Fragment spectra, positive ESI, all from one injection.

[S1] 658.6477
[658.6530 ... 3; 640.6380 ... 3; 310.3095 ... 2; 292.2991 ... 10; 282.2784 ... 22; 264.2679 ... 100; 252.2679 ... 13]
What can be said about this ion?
The ion is C44H84NO2+. Confidence 1.00. Retention time: 65.2 min.
Annotated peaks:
- 252.2679 = C17H34N+
- 264.2679 = C18H34N+
- 282.2784 = C18H36NO+
- 292.2991 = C20H38N+
- 658.6530 = C44H84NO2+ precursor

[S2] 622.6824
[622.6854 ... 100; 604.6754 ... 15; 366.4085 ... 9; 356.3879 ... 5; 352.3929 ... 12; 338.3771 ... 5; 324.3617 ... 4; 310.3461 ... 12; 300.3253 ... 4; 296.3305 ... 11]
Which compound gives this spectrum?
Likely formula C42H87NO ([M+H]+, ion C42H88NO+). Confidence 0.83. Retention time: 71.6 min.
Annotated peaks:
- 296.3305 = C20H42N+
- 300.3253 = C19H42NO+
- 310.3461 = C21H44N+
- 324.3617 = C22H46N+
- 338.3771 = C23H48N+
- 352.3929 = C24H50N+
- 356.3879 = C23H50NO+
- 366.4085 = C25H52N+
- 604.6754 = C42H86N+ (loss of H2O)
- 622.6854 = C42H88NO+ precursor

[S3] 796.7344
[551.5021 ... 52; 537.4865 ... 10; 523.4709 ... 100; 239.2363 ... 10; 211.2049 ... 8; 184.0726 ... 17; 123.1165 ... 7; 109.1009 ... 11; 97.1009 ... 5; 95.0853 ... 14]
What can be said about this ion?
Lipid: TG 46:0 (C49H94O6, [M+NH4]+). Retention time: 69.9 min.
Annotated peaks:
- 95.0853 = C7H11+
- 97.1009 = C7H13+
- 109.1009 = C8H13+
- 123.1165 = C9H15+
- 211.2049 = C14H27O+
- 239.2363 = C16H31O+
- 523.4709 = C33H63O4+
- 537.4865 = C34H65O4+
- 551.5021 = C35H67O4+

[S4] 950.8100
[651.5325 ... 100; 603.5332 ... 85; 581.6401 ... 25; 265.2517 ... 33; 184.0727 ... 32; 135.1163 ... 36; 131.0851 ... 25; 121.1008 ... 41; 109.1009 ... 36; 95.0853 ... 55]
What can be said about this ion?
triacylglycerol; TG 58:7; C61H104O6; [M+NH4]+. Only the total of carbons and double bonds is known. Retention time: 70.0 min.
Annotated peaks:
- 95.0853 = C7H11+
- 109.1009 = C8H13+
- 121.1008 = C9H13+
- 131.0851 = C10H11+
- 135.1163 = C10H15+
- 265.2517 = C18H33O+
- 603.5332 = C39H71O4+
- 651.5325 = C43H71O4+

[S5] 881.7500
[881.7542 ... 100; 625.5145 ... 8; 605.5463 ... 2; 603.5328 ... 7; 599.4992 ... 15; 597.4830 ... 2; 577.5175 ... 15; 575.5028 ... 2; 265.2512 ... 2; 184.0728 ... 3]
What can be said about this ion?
Likely formula C55H102O6 ([M+Na]+, ion C55H102NaO6+). Confidence 0.92. Retention time: 70.9 min.
Annotated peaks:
- 184.0728 = C9H12O4+•
- 597.4830 = C37H66NaO4+
- 625.5145 = C39H70NaO4+
- 881.7542 = C55H102NaO6+ precursor

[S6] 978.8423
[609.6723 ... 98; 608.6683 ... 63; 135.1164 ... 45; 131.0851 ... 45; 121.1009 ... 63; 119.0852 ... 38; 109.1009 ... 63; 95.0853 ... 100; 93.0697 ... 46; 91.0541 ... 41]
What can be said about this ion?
Tentative composition C63H112NO6+. Confidence 0.65. Retention time: 70.9 min.
Annotated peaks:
- 91.0541 = C7H7+
- 93.0697 = C7H9+
- 95.0853 = C7H11+
- 109.1009 = C8H13+
- 119.0852 = C9H11+
- 121.1009 = C9H13+
- 131.0851 = C10H11+
- 135.1164 = C10H15+
- 608.6683 = C41H86NO+

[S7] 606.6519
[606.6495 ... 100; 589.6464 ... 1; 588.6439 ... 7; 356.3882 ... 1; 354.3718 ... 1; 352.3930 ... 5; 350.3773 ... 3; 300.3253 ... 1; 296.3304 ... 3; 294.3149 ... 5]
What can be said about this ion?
Tentative composition C41H84NO+. Confidence 0.61. Retention time: 69.6 min.
Chance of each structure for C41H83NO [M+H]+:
- CCCCCCCCC=CCCCCCCCC[N+](C)([O-])CCCCCCCCCCCCCCCCCCCCCC (in silico) (0.19)
- not listed (0.81)
Annotated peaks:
- 294.3149 = C20H40N+
- 296.3304 = C20H42N+
- 300.3253 = C19H42NO+
- 350.3773 = C24H48N+
- 352.3930 = C24H50N+
- 354.3718 = C23H48NO+
- 356.3882 = C23H50NO+
- 588.6439 = C41H82N+ (loss of H2O)
- 606.6495 = C41H84NO+ precursor

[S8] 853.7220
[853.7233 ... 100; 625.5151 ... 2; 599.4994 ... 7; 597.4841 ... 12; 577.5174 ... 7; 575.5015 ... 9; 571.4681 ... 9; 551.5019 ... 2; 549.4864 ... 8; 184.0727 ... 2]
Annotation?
Likely formula C53H98O6 ([M+Na]+, ion C53H98NaO6+). Confidence 0.95. Retention time: 70.2 min.
Annotated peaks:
- 184.0727 = C9H12O4+•
- 597.4841 = C37H66NaO4+
- 625.5151 = C39H70NaO4+
- 853.7233 = C53H98NaO6+ precursor

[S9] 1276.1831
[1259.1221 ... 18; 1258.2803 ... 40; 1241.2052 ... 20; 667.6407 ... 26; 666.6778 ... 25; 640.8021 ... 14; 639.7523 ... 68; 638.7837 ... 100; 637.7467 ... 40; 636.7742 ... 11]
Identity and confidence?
No confident match or formula. Retention time: 72.8 min.

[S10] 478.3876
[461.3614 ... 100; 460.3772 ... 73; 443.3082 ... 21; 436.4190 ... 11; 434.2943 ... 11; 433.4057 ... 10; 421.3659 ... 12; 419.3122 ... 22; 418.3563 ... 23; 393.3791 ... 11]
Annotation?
The ion is C29H52NO4+. Confidence 0.93. Retention time: 83.2 min.
Annotated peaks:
- 419.3122 = C26H43O4+ (loss of C3H9N)
- 421.3659 = C27H49O3+ (loss of C2H3NO)
- 460.3772 = C29H50NO3+ (loss of H2O)
- 461.3614 = C29H49O4+ (loss of NH3)

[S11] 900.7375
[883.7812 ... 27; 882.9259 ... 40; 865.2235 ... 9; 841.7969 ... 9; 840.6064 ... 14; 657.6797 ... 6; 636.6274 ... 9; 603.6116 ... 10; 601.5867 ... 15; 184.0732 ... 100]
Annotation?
Lipid: PC 44:1 (C52H102NO8P, [M+H]+). Retention time: 79.4 min.
Annotated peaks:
- 184.0732 = C5H15NO4P+
- 601.5867 = C41H77O2+
- 636.6274 = C41H82NO3+

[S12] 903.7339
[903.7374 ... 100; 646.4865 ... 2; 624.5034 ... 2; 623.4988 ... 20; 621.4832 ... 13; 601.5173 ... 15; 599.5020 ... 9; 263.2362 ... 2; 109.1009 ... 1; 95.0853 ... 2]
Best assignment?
Likely formula C57H100O6 ([M+Na]+, ion C57H100NaO6+). Confidence 0.99. Retention time: 69.7 min.
Annotated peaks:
- 95.0853 = C7H11+
- 109.1009 = C8H13+
- 263.2362 = C18H31O+
- 903.7374 = C57H100NaO6+ precursor

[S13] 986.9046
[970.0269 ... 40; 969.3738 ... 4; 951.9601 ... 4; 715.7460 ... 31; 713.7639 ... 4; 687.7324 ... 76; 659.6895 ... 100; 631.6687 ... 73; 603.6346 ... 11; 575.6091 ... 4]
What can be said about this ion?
The ion is C63H120NO6+. Class: Glycerolipids. Confidence 0.98. Retention time: 72.7 min.
Annotated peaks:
- 687.7324 = C48H95O+

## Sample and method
Organism or sample type: Homo sapiens
Instrument: LTQ Orbitrap Velos
Preparation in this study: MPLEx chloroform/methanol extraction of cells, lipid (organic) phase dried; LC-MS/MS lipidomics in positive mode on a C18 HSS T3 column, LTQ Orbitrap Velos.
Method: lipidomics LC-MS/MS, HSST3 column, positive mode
Treatment: mock infection (control)
Material: primary lung fibroblasts
Time: 36 h
Project: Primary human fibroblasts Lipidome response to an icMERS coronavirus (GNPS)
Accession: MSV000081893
